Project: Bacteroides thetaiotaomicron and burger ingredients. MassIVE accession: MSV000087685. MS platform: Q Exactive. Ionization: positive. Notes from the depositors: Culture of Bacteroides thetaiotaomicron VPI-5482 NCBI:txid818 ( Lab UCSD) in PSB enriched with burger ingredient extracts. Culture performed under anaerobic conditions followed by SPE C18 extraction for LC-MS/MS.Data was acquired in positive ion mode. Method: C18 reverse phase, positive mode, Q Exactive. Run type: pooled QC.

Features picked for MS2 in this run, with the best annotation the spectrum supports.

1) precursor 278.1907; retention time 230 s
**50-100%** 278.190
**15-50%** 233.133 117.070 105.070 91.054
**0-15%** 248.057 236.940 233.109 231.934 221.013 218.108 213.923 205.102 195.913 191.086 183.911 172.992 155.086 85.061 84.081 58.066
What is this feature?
Composition C20H24N+; not identified further. Likely class: Dibenzocycloheptenes.
Peak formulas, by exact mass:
58.066: C3H8N+
84.081: C5H10N+
91.054: C7H7+
105.070: C8H9+
117.070: C9H9+
155.086: C12H11+
191.086: C15H11+ (C5H13N lost)
205.102: C16H13+ (C4H11N lost)
218.108: C17H14+•
233.133: C18H17+ (C2H7N lost)
278.190: precursor

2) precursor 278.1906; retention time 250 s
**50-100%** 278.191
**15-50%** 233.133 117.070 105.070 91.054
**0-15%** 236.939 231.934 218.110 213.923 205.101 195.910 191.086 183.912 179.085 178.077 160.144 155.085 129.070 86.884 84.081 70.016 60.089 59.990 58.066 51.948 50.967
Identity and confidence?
Composition C20H24N+; not identified further. Likely class: Dibenzocycloheptenes.
Peak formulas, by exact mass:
58.066: C3H8N+
84.081: C5H10N+
91.054: C7H7+
105.070: C8H9+
117.070: C9H9+
129.070: C10H9+
155.085: C12H11+
179.085: C14H11+ (C6H13N lost)
191.086: C15H11+ (C5H13N lost)
205.101: C16H13+ (C4H11N lost)
218.110: C17H14+•
233.133: C18H17+ (C2H7N lost)
278.191: precursor

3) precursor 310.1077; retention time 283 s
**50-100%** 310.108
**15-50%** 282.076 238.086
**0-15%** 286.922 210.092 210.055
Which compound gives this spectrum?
Best ion formula, uncertain: C18H16NO4+.
Peak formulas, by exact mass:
210.055: C13H8NO2+
238.086: C15H12NO2+ (C3H4O2 lost)
282.076: C16H12NO4+ (C2H4 lost)
310.108: precursor

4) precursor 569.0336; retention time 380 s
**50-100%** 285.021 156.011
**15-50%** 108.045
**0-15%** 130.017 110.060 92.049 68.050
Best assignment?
Composition C20H19Cl2N8O4S2+; not identified further. Likely class: Benzene and substituted derivatives.
Peak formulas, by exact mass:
92.049: C6H6N+
108.045: C6H6NO+

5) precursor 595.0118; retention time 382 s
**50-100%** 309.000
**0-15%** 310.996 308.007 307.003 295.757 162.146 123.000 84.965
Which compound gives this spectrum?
No confident match or formula.

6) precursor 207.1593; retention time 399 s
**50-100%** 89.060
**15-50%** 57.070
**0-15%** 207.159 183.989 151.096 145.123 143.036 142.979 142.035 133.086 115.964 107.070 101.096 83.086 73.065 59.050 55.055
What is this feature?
Composition C10H23O4+; not identified further. Likely class: Organooxygen compounds.
Peak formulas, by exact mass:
55.055: C4H7+
57.070: C4H9+
83.086: C6H11+
89.060: C4H9O2+
101.096: C6H13O+
133.086: C6H13O3+ (C4H10O lost)
151.096: C6H15O4+ (C4H8 lost)
207.159: precursor

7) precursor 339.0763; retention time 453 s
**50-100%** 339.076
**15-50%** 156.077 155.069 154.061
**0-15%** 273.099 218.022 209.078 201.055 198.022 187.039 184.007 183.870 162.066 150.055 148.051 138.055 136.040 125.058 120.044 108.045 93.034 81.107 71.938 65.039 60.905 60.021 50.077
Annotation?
Likely formula C13H14N4O5S ([M+H]+, ion C13H15N4O5S+). Likely class: Benzene and substituted derivatives.
Peak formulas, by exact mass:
65.039: C5H5+
93.034: C6H5O+
108.045: C6H6NO+
120.044: C7H6NO+
136.040: C7H6NO2+
138.055: C7H8NO2+
148.051: C7H6N3O+
154.061: C6H8N3O2+
155.069: C6H9N3O2+•
156.077: C6H10N3O2+
162.066: C8H8N3O+
184.007: C7H6NO3S+
198.022: C8H8NO3S+
273.099: C13H13N4O3+ (H2O2S lost)
339.076: precursor
Ranked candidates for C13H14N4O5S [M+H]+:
COc1cc(NS(=O)(=O)c2ccc(NC=O)cc2)nc(OC)n1 0.49
COc1cc(OC)nc(NS(=O)(=O)c2ccc(NC=O)cc2)n1 (in silico) 0.06
not listed 0.45

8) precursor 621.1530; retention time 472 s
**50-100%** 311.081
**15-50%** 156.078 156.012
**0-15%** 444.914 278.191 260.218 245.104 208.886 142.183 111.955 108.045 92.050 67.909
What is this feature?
Composition C24H29N8O8S2+; not identified further. Likely class: Benzene and substituted derivatives.
Peak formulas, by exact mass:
92.050: C6H6N+
108.045: C6H6NO+
156.012: C6H6NO2S+
156.078: C6H10N3O2+

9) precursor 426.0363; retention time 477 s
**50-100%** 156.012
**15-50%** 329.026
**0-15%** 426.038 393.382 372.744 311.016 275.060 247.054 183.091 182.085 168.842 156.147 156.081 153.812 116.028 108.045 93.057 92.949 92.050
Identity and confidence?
Likely formula C15H15N5O4S3 ([M+H]+, ion C15H16N5O4S3+). Likely class: Benzene and substituted derivatives.
Peak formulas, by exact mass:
108.045: C6H6NO+
116.028: C3H6N3S+
156.012: C6H6NO2S+
156.081: C11H10N+
247.054: C12H11N2O2S+
426.038: precursor
Ranked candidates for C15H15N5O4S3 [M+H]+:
Cc1nnc(NS(=O)(=O)c2ccc(NS(=O)(=O)c3ccc(N)cc3)cc2)s1 (in silico) 0.22
not listed 0.78

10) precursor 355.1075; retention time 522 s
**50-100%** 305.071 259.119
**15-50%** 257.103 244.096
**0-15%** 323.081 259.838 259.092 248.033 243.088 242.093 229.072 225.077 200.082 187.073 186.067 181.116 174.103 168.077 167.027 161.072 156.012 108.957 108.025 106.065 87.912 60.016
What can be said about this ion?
Likely formula C14H18N4O5S ([M+H]+, ion C14H19N4O5S+).
Peak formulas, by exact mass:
168.077: C7H10N3O2+
186.067: C10H8N3O+
200.082: C11H10N3O+
242.093: C13H12N3O2+
243.088: C12H11N4O2+
244.096: C12H12N4O2+•
257.103: C13H13N4O2+ (CH6O3S lost)
259.119: C13H15N4O2+ (CH4O3S lost)
305.071: C13H13N4O3S+ (CH6O2 lost)
323.081: C13H15N4O4S+ (CH4O lost)

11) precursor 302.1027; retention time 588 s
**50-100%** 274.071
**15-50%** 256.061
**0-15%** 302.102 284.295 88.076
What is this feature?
Likely formula C16H15NO5 ([M+H]+, ion C16H16NO5+).
Peak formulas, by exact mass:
256.061: C14H10NO4+ (C2H6O lost)
274.071: C14H12NO5+ (C2H4 lost)
302.102: precursor

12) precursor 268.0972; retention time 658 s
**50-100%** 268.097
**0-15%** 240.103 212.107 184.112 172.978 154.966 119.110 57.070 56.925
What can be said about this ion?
Composition C16H14NO3+; not identified further. Likely class: Coumarins and derivatives.
Peak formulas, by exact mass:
184.112: C13H14N+ (C3O3 lost)
212.107: C14H14NO+ (C2O2 lost)
240.103: C15H14NO2+ (CO lost)
268.097: precursor

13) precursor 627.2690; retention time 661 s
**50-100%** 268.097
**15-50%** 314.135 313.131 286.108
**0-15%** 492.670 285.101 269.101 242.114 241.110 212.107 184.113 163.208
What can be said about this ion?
Composition C36H39N2O8+; not identified further. Likely class: Coumarins and derivatives.
Peak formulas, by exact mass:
268.097: C16H14NO3+
286.108: C16H16NO4+
313.131: C18H19NO4+•
314.135: C15H22O7+•
Ranked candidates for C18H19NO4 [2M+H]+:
Coumarin 314, CCOC(=O)c1cc2cc3c4c(c2oc1=O)CCCN4CCC3 0.30
not listed 0.70

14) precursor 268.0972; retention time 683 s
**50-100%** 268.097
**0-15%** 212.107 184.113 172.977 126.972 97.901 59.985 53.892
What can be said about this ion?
Composition C16H14NO3+; not identified further. Likely class: Coumarins and derivatives.
Peak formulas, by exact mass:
184.113: C13H14N+ (C3O3 lost)
212.107: C14H14NO+ (C2O2 lost)
268.097: precursor
Ranked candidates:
Coumarin 343, O=C(O)c1cc2cc3c4c(c2oc1=O)CCCN4CCC3 as [M+H-H2O]+ 0.30
1-(4-methoxyphenyl)-4-phenylazetidine-2,3-dione, COc1ccc(N2C(=O)C(=O)C2c2ccccc2)cc1 as [M+H]+ 0.03
not listed 0.67
